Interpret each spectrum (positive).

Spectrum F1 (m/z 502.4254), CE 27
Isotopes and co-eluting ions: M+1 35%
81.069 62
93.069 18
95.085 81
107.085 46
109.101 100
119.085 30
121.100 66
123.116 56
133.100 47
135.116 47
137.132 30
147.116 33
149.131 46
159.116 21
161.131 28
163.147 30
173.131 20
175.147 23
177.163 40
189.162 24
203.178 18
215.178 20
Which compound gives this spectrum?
Peaks explained: 121.100 C9H13+, 109.101 C8H13+, 95.085 C7H11+, 81.069 C6H9+. The ion is C32H56NO3+. Retention time: 9.6 min.

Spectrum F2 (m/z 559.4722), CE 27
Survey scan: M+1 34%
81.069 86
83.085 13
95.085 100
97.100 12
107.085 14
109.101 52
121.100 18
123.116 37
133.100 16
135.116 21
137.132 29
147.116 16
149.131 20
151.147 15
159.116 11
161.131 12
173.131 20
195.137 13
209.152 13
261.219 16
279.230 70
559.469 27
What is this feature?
Main product ions: 279.230 C18H31O2+, 95.085 C7H11+, 81.069 C6H9+. The ion is C36H63O4+. Likely class: Fatty Acyls. Retention time: 9.6 min.

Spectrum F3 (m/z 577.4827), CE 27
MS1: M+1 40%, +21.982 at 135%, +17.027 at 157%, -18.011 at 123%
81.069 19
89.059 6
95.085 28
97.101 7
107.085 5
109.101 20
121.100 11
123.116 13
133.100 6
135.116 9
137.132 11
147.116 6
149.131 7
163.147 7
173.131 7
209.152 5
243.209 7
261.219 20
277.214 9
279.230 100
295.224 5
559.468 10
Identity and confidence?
Tentative composition C36H65O5+. Retention time: 9.6 min.

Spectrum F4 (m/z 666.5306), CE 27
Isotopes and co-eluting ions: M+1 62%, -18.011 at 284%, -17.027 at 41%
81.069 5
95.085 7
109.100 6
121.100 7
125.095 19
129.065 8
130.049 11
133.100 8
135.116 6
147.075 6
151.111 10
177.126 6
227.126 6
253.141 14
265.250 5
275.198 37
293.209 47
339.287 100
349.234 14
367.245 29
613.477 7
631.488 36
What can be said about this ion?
The ion is C39H72NO7+. Retention time: 9.6 min.

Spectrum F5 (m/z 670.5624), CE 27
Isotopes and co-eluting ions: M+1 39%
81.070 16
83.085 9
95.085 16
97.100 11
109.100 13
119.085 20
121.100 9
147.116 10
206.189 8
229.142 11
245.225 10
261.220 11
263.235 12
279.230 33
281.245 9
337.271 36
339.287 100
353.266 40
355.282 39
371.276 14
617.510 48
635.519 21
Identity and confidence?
Fragment formulas: 617.510 C39H69O5+, 355.282 C21H39O4+, 353.266 C21H37O4+, 339.287 C21H39O3+. The ion is C39H76NO7+. Retention time: 9.6 min.

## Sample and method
Source: Helicoverpa armigera
Instrument: Thermo Fusion Tribrid Orbitrap
Treatment: artificial diet (control)
Time: early response (0.5-6 h)
Medium: artificial diet
Material: whole larvae
Method: positive mode
Sample: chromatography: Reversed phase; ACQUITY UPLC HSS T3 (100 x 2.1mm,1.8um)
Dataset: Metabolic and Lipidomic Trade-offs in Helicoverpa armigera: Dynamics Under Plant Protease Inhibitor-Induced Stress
